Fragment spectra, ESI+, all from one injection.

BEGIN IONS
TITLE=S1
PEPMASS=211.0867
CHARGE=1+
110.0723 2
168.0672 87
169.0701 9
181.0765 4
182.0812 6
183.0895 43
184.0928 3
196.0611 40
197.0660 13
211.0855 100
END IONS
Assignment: Best structure, with high confidence: Pyocyanin, C[n+]1c2ccccc2nc2c([O-])cccc21 (C13H10N2O, [M+H]+). (p = 0.90). Elutes at 112 s.
Peaks:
- 211.0855 = C13H11N2O+ (precursor)
- 183.0895 = C12H11N2+
- 181.0765 = C12H9N2+
Ranked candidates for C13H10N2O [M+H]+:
- 90% Pyocyanin, C[n+]1c2ccccc2nc2c([O-])cccc21
- 10% other

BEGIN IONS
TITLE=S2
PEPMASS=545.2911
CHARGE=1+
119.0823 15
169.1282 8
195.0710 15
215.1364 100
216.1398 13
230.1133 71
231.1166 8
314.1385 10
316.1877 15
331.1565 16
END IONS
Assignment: Ion C23H41N6O9+, likely [M+H]+ of C23H40N6O9; structure open. (p = 0.94). Elutes at 113 s.
Peaks:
- 331.1565 = C8H23N6O8+
- 230.1133 = C9H16N3O4+
- 195.0710 = C4H11N4O5+
- 119.0823 = C4H11N2O2+
Ranked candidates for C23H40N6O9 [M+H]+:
- 22% CC(C)C(NC(=O)C1CCCN1C(=O)C(NC(=O)C(CCC(N)=O)NC(=O)C(N)C(C)O)C(C)O)C(=O)O (in silico)
- 78% other

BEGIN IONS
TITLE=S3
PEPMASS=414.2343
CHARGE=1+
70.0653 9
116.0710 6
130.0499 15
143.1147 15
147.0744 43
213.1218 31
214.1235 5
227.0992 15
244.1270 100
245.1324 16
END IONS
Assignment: Ion C18H32N5O6+, likely [M+H]+ of C18H31N5O6; structure open. Likely class: Polypeptides. (p = 0.96). Elutes at 116 s.
Peaks:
- 227.0992 = C5H15N4O6+
- 130.0499 = C5H8NO3+
- 116.0710 = C5H10NO2+
- 70.0653 = C4H8N+
Ranked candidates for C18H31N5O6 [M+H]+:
- 11% CCC(C)C(NC(=O)CN)C(=O)N1CCCC1C(=O)NC(CCC(N)=O)C(=O)O (in silico)
- 5% CC(C)CC(NC(=O)CN)C(=O)N1CCCC1C(=O)NC(CCC(N)=O)C(=O)O (in silico)
- 84% other

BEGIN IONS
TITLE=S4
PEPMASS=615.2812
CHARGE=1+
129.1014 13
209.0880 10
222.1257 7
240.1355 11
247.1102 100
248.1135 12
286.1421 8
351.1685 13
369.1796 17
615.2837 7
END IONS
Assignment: Ion C26H43N6O9S+, likely [M+H]+ of C26H42N6O9S; structure open. Likely class: Polypeptides. (p = 0.92). Elutes at 121 s.
Peaks:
- 615.2837 = C26H43N6O9S+ (precursor)
- 129.1014 = C6H13N2O+
Ranked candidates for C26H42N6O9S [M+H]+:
- 23% CSCCC(NC(=O)C1CCCN1C(=O)C(CCC(=O)O)NC(=O)C(CCCCN)NC(=O)C1CCC(=O)N1)C(=O)O (in silico)
- 77% other

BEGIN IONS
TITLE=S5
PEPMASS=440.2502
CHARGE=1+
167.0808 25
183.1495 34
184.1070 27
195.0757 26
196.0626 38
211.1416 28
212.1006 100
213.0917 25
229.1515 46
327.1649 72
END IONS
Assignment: Ion C20H34N5O6+, likely [M+H]+ of C20H33N5O6; structure open. (p = 0.94). Elutes at 125 s.
Peaks:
- 327.1649 = C14H23N4O5+
- 213.0917 = C14H13O2+
- 195.0757 = C9H11N2O3+
- 184.1070 = C8H14N3O2+
- 183.1495 = C10H19N2O+
- 167.0808 = C8H11N2O2+
Ranked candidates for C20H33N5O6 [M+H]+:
- 6% CC(C)CC(N)C(=O)N1CCCC1C(=O)NC(CC(N)=O)C(=O)N1CCCC1C(=O)O (in silico)
- 4% CCC(C)C(N)C(=O)N1CCCC1C(=O)NC(CC(N)=O)C(=O)N1CCCC1C(=O)O (in silico)
- 90% other

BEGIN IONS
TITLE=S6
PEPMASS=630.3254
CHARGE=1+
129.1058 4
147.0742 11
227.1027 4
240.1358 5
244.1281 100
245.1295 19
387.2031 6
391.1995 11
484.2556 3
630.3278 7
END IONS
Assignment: Ion C30H44N7O8+, likely [M+H]+ of C30H43N7O8; structure open. Likely class: Polypeptides. (p = 0.97). Elutes at 135 s.
Ranked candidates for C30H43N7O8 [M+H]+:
- 22% NCCCCC(NC(=O)C1CCC(=O)N1)C(=O)NC(Cc1ccccc1)C(=O)N1CCCC1C(=O)NC(CCC(N)=O)C(=O)O (in silico)
- 78% other

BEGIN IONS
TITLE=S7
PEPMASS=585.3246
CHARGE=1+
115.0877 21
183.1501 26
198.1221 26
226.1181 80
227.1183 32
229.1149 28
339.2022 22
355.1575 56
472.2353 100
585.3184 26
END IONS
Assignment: Ion C26H45N6O9+, likely [M+H]+ of C26H44N6O9; structure open. (p = 0.96). Elutes at 137 s.
Peaks:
- 585.3184 = C26H45N6O9+ (precursor)
- 472.2353 = C20H34N5O8+
- 229.1149 = C5H17N4O6+
- 227.1183 = C14H15N2O+
- 226.1181 = C10H16N3O3+
- 183.1501 = C10H19N2O+
- 115.0877 = C5H11N2O+
Ranked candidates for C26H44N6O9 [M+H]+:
- 11% CC(C)CC(N)C(=O)N1CCCC1C(=O)NC(CCC(N)=O)C(=O)NC(CCC(=O)O)C(=O)NC(C(=O)O)C(C)C (in silico)
- 6% CCC(C)C(N)C(=O)N1CCCC1C(=O)NC(CCC(N)=O)C(=O)NC(CCC(=O)O)C(=O)NC(C(=O)O)C(C)C (in silico)
- 83% other

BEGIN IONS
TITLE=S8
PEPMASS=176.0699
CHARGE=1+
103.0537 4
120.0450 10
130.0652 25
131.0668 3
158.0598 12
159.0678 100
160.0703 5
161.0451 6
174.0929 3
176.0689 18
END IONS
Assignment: Ion C10H10NO2+, likely [M+H]+ of C10H9NO2; structure open. (p = 0.96). Elutes at 139 s.
Peaks:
- 176.0689 = C10H10NO2+ (precursor)
- 158.0598 = C10H8NO+
- 130.0652 = C9H8N+
- 120.0450 = C7H6NO+
- 103.0537 = C8H7+
Ranked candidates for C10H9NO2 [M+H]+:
- 46% 1-hydroxy-2-methylquinolin-4-one, Cc1cc(=O)c2ccccc2n1O
- 54% other

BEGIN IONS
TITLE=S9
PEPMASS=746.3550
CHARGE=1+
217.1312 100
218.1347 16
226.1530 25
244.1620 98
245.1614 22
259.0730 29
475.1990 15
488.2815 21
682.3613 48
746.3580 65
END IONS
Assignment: Ion C35H52N7O9S+, likely [M+H]+ of C35H51N7O9S; structure open. Likely class: Polypeptides. (p = 0.91). Elutes at 140 s.
Peaks:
- 746.3580 = C35H52N7O9S+ (precursor)
- 245.1614 = C10H21N4O3+
Ranked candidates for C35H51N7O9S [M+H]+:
- 22% CS(=O)CCC(NC(=O)C1CCC(=O)N1)C(=O)N1CCCC1C(=O)NC(Cc1ccccc1)C(=O)N1CCCC1C(=O)NC(CCCCN)C(=O)O (in silico)
- 78% other

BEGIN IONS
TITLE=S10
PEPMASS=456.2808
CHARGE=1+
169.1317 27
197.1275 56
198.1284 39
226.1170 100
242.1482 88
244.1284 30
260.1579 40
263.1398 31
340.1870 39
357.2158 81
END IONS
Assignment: Ion C21H38N5O6+, likely [M+H]+ of C21H37N5O6; structure open. (p = 0.96). Elutes at 146 s.
Peaks:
- 340.1870 = C16H26N3O5+
- 263.1398 = C14H19N2O3+
- 260.1579 = C11H22N3O4+
- 244.1284 = C10H18N3O4+
- 198.1284 = C14H16N+
- 197.1275 = C10H17N2O2+
Ranked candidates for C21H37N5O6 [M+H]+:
- 15% CC(C)CC(NC(=O)C(CCC(N)=O)NC(=O)C1CCCN1C(=O)C(N)C(C)C)C(=O)O (in silico)
- 5% CCC(C)C(NC(=O)C(CCC(N)=O)NC(=O)C1CCCN1C(=O)C(N)C(C)C)C(=O)O (in silico)
- 80% other

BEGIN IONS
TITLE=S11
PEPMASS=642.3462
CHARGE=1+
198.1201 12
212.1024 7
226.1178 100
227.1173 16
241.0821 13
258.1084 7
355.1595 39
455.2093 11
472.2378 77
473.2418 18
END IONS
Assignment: Ion C28H48N7O10+, likely [M+H]+ of C28H47N7O10; structure open. (p = 0.92). Elutes at 146 s.
Peaks:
- 227.1173 = C14H15N2O+
- 226.1178 = C10H16N3O3+
- 212.1024 = C9H14N3O3+

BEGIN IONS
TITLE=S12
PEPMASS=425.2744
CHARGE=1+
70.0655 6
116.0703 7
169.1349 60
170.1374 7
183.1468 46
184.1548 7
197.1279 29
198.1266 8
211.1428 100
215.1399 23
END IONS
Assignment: Ion C21H37N4O5+, likely [M+H]+ of C21H36N4O5; structure open. (p = 0.96). Elutes at 150 s.
Peaks:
- 215.1399 = C10H19N2O3+
- 211.1428 = C11H19N2O2+
- 198.1266 = C14H16N+
- 197.1279 = C10H17N2O2+
- 169.1349 = C9H17N2O+
- 116.0703 = C5H10NO2+
- 70.0655 = C4H8N+
Ranked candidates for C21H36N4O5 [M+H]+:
- 14% CC(C)CC(N)C(=O)N1CCCC1C(=O)NC(C(=O)N1CCCC1C(=O)O)C(C)C (in silico)
- 4% CCC(C)C(N)C(=O)N1CCCC1C(=O)NC(C(=O)N1CCCC1C(=O)O)C(C)C (in silico)
- 82% other

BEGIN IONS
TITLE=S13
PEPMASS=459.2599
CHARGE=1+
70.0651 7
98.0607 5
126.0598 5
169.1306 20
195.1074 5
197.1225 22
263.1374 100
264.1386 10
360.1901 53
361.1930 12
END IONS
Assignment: Ion C24H35N4O5+, likely [M+H]+ of C24H34N4O5; structure open. Likely class: Polypeptides. (p = 0.95). Elutes at 154 s.
Peaks:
- 360.1901 = C19H26N3O4+
- 197.1225 = C5H17N4O4+
- 195.1074 = C5H15N4O4+
- 98.0607 = C5H8NO+
- 70.0651 = C4H8N+
Ranked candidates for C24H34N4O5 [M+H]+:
- 23% CC(C)C(N)C(=O)N1CCCC1C(=O)N1CCCC1C(=O)NC(Cc1ccccc1)C(=O)O (in silico)
- 77% other

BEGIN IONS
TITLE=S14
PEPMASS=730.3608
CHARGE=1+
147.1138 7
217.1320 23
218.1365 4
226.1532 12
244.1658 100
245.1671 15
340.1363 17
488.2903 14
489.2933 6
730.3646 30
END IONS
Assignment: Ion C35H52N7O8S+, likely [M+H]+ of C35H51N7O8S; structure open. Likely class: Polypeptides. (p = 0.96). Elutes at 161 s.
Peaks:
- 730.3646 = C35H52N7O8S+ (precursor)
- 244.1658 = C11H22N3O3+
- 147.1138 = C6H15N2O2+
Ranked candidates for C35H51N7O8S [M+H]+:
- 22% CSCCC(NC(=O)C1CCC(=O)N1)C(=O)N1CCCC1C(=O)NC(Cc1ccccc1)C(=O)N1CCCC1C(=O)NC(CCCCN)C(=O)O (in silico)
- 78% other

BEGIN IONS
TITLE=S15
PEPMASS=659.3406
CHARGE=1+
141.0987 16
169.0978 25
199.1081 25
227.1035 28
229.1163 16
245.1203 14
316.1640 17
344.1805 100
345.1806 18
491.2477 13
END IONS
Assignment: Ion C32H47N6O9+, likely [M+H]+ of C32H46N6O9; structure open. Likely class: Carboxylic acids and derivatives. (p = 0.95). Elutes at 162 s.
Peaks:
- 199.1081 = C9H15N2O3+
- 169.0978 = C8H13N2O2+
Ranked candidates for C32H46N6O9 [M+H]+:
- 22% CC(N)C(=O)N1CCCC1C(=O)NC(Cc1ccccc1)C(=O)N1CCCC1C(=O)NC(CCC(=O)O)C(=O)NC(C(=O)O)C(C)C (in silico)
- 78% other

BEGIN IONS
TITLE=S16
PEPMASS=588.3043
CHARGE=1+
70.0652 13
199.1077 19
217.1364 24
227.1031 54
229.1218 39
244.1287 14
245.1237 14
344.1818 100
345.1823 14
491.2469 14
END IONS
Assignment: Ion C29H42N5O8+, likely [M+H]+ of C29H41N5O8; structure open. Likely class: Polypeptides. (p = 0.91). Elutes at 165 s.
Peaks:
- 491.2469 = C24H35N4O7+
- 245.1237 = C9H17N4O4+
- 244.1287 = C10H18N3O4+
- 229.1218 = C15H17O2+
- 227.1031 = C10H15N2O4+
- 199.1077 = C9H15N2O3+
- 70.0652 = C4H8N+
Ranked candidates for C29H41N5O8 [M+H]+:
- 18% CC(C)C(NC(=O)C(CCC(=O)O)NC(=O)C1CCCN1C(=O)C(Cc1ccccc1)NC(=O)C1CCCN1)C(=O)O (in silico)
- 3% CC(C)C(NC(=O)C(CCC(=O)O)NC(=O)C1CCCN1C(=O)C1CCCN1C(=O)C(N)Cc1ccccc1)C(=O)O (in silico)
- 79% other

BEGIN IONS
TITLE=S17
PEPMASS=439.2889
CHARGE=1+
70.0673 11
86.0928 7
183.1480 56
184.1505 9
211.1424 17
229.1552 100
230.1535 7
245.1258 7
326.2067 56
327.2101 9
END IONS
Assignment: Ion C22H39N4O5+, likely [M+H]+ of C22H38N4O5; structure open. Likely class: Polypeptides. (p = 0.94). Elutes at 173 s.
Peaks:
- 326.2067 = C16H28N3O4+
- 245.1258 = C9H17N4O4+
- 230.1535 = C15H20NO+
- 229.1552 = C11H21N2O3+
- 183.1480 = C10H19N2O+
Ranked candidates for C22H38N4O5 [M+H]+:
- 13% CC(C)CC(N)C(=O)N1CCCC1C(=O)N1CCCC1C(=O)NC(CC(C)C)C(=O)O
- 6% CCC(C)C(N)C(=O)N1CCCC1C(=O)N1CCCC1C(=O)NC(CC(C)C)C(=O)O (in silico)
- 5% CCC(C)C(N)C(=O)N1CCCC1C(=O)N1CCCC1C(=O)NC(C(=O)O)C(C)CC (in silico)
- 4% CCC(C)C(NC(=O)C1CCCN1C(=O)C1CCCN1C(=O)C(N)CC(C)C)C(=O)O (in silico)
- 72% other

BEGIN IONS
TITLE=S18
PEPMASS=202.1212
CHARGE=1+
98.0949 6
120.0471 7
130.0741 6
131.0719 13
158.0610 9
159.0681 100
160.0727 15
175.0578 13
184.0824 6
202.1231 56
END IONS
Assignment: Ion C13H16NO+, likely [M+H]+ of C13H15NO; structure open. Likely class: Quinolines and derivatives. (p = 0.94). Elutes at 173 s.
Peaks:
- 202.1231 = C13H16NO+ (precursor)
- 158.0610 = C10H8NO+
- 98.0949 = C6H12N+
Ranked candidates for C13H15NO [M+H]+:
- 17% 2-butyl-1H-quinolin-4-one, CCCCc1cc(=O)c2ccccc2[nH]1
- 9% 2-(2-methylpropyl)-1H-quinolin-4-one, CC(C)Cc1cc(=O)c2ccccc2[nH]1
- 74% other

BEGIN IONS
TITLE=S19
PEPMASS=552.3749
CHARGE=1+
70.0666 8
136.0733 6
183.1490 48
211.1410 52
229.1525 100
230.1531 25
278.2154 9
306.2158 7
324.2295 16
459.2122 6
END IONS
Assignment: Ion C28H50N5O6+, likely [M+H]+ of C28H49N5O6; structure open. (p = 0.92). Elutes at 185 s.
Peaks:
- 324.2295 = C17H30N3O3+
- 278.2154 = C11H28N5O3+
- 229.1525 = C11H21N2O3+
- 211.1410 = C6H19N4O4+
- 183.1490 = C10H19N2O+
- 70.0666 = C4H8N+
Ranked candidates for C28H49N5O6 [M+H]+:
- 17% CC(C)CC(N)C(=O)N1CCCC1C(=O)NC(CC(C)C)C(=O)N1CCCC1C(=O)NC(CC(C)C)C(=O)O
- 16% CCC(C)C(N)C(=O)N1CCCC1C(=O)NC(C(=O)N1CCCC1C(=O)NC(C(=O)O)C(C)CC)C(C)CC (in silico)
- 67% other

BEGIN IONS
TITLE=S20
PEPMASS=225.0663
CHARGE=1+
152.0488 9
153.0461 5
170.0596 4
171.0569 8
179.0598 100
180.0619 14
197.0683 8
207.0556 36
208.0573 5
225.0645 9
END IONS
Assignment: Best structure, with high confidence: phenazine-1-carboxylic acid, O=C(O)c1cccc2nc3ccccc3nc12 (C13H8N2O2, [M+H]+). Likely class: Diazanaphthalenes. (p = 0.95). Elutes at 205 s.
Peaks:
- 225.0645 = C13H9N2O2+ (precursor)
- 207.0556 = C13H7N2O+
- 179.0598 = C12H7N2+
- 171.0569 = C10H7N2O+
- 170.0596 = C11H8NO+
- 152.0488 = C11H6N+
Ranked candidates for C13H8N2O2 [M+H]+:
- 95% phenazine-1-carboxylic acid, O=C(O)c1cccc2nc3ccccc3nc12
- 5% other

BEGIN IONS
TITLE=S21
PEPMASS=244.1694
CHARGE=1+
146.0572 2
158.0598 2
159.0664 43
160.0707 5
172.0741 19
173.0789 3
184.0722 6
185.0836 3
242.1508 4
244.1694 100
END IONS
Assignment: Best structure, with high confidence: HHQ, CCCCCCCc1cc(=O)c2ccccc2[nH]1 (C16H21NO, [M+H]+). (p = 0.97). Elutes at 239 s.
Peaks:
- 244.1694 = C16H22NO+ (precursor)
- 172.0741 = C11H10NO+ from *CCc1cc(=O)c2ccccc2[nH]1
- 158.0598 = C10H8NO+ from *Cc1cc(=O)c2ccccc2[nH]1
Ranked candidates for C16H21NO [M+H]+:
- 97% HHQ, CCCCCCCc1cc(=O)c2ccccc2[nH]1
- 3% other

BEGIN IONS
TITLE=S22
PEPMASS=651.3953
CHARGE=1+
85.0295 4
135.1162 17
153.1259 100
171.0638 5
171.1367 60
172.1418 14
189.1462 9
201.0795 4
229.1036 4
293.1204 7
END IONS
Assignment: Ion formula C32H59O13+; adduct and structure open. (p = 1.00). Elutes at 291 s.
Peaks:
- 229.1036 = C18H13+
- 189.1462 = C10H21O3+
- 171.1367 = C10H19O2+
- 171.0638 = C8H11O4+
- 153.1259 = C10H17O+
- 135.1162 = C10H15+
- 85.0295 = C4H5O2+

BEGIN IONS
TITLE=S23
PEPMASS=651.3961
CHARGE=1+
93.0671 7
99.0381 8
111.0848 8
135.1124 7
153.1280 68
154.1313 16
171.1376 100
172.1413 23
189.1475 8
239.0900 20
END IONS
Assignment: Ion C32H59O13+, likely [M+H]+ of C32H58O13; structure open. Likely class: Fatty Acyls. (p = 0.95). Elutes at 316 s.
Peaks:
- 239.0900 = C12H15O5+
- 189.1475 = C10H21O3+
- 171.1376 = C10H19O2+
- 153.1280 = C10H17O+
Ranked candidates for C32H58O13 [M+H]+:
- 49% Rha-Rha-C10-C10, CCCCCCCC(CC(=O)O)OC(=O)CC(CCCCCCC)OC1OC(C)C(O)C(O)C1OC1OC(C)C(O)C(O)C1O
- 10% CCCCCCCC(CC(=O)O)OC(=O)CC(CCCCCCC)OC1OC(C)C(O)C(OC2OC(C)C(O)C(O)C2O)C1O
- 41% other

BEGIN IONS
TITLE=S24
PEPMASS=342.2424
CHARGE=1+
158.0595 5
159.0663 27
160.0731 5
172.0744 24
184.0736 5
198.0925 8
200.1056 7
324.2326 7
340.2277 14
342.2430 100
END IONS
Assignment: Ion C22H32NO2+, likely [M+H]+ of C22H31NO2; structure open. Likely class: Quinolines and derivatives. (p = 0.91). Elutes at 328 s.
Peaks:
- 342.2430 = C22H32NO2+ (precursor)
- 324.2326 = C22H30NO+
- 200.1056 = C13H14NO+
- 198.0925 = C13H12NO+
- 184.0736 = C12H10NO+
- 172.0744 = C11H10NO+
- 158.0595 = C10H8NO+
Ranked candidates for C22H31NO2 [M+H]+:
- 10% CCCCCCCCC=CCCCc1cc(O)c2ccccc2[n+]1[O-] (in silico)
- 90% other

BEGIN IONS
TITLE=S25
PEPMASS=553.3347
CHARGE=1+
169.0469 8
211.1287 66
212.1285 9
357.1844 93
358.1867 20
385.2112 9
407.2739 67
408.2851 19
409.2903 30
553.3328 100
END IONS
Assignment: Ion C28H50NaO9+, likely [M+Na]+ of C28H50O9; structure open. Likely class: Fatty Acyls. (p = 0.96). Elutes at 336 s.
Peaks:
- 553.3328 = C28H50NaO9+ (precursor)
- 407.2739 = C22H40NaO5+
- 357.1844 = C16H30NaO7+
- 211.1287 = C10H20NaO3+
- 169.0469 = C6H10NaO4+
Ranked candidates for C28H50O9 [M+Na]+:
- 12% CCCCCCC=CCC(CC(=O)OC(CCCCCCC)CC(=O)O)OC1OC(C)C(O)C(O)C1O
- 11% CCCCCCCC=CC(CC(=O)O)OC(=O)CC(CCCCCCC)OC1OC(C)C(O)C(O)C1O (in silico)
- 77% other

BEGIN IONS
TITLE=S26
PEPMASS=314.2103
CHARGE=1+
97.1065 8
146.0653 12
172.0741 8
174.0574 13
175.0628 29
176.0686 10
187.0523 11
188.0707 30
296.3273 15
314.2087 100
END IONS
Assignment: Ion C20H28NO2+, likely [M+H]+ of C20H27NO2; structure open. (p = 0.93). Elutes at 365 s.
Peaks:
- 188.0707 = C11H10NO2+
- 172.0741 = C11H10NO+
Ranked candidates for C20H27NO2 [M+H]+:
- 15% CCCCCCCCC=CCc1[nH]c2ccccc2c(=O)c1O (in silico)
- 8% 1-hydroxy-2-[(Z)-undec-4-enyl]quinolin-4-one, CCCCCCC=CCCCc1cc(=O)c2ccccc2n1O
- 77% other

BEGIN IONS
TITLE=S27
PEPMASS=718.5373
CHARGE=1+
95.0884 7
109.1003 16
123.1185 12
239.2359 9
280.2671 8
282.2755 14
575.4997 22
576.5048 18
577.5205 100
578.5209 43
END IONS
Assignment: Ion formula C39H77NO8P+; adduct and structure open. Likely class: Glycerophospholipids. (p = 1.00). Elutes at 387 s.
Peaks:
- 577.5205 = C37H69O4+
- 239.2359 = C16H31O+
- 123.1185 = C9H15+
- 109.1003 = C8H13+

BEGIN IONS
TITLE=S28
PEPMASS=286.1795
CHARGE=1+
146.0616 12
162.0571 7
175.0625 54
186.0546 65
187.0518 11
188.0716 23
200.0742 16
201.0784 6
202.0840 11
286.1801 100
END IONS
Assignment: Ion C18H24NO2+, likely [M+H]+ of C18H23NO2; structure open. Likely class: Quinolines and derivatives. (p = 0.93). Elutes at 506 s.
Peaks:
- 286.1801 = C18H24NO2+ (precursor)
- 202.0840 = C12H12NO2+
- 188.0716 = C11H10NO2+
- 186.0546 = C11H8NO2+
- 146.0616 = C9H8NO+
Ranked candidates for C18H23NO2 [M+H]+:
- 31% 1-hydroxy-2-(non-1-en-1-yl)quinolin-4-one, CCCCCCCC=Cc1cc(=O)c2ccccc2n1O
- 12% CCCCCCCC=Cc1[nH]c2ccccc2c(=O)c1O (in silico)
- 57% other

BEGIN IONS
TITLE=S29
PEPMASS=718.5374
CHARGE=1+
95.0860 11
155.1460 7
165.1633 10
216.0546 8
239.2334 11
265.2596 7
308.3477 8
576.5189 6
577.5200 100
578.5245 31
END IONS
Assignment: Ion formula C39H77NO8P+; adduct and structure open. Likely class: Glycerophospholipids. (p = 1.00). Elutes at 517 s.
Peaks:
- 577.5200 = C37H69O4+
- 165.1633 = C12H21+
- 95.0860 = C7H11+

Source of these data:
Organism or sample type: Pseudomonas aeruginosa
Mass spectrometer: microTOF LC
Preparation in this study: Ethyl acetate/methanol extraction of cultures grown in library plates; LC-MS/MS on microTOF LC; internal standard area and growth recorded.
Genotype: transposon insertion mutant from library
Strain: PA14
Extract: ethyl acetate/methanol
Title: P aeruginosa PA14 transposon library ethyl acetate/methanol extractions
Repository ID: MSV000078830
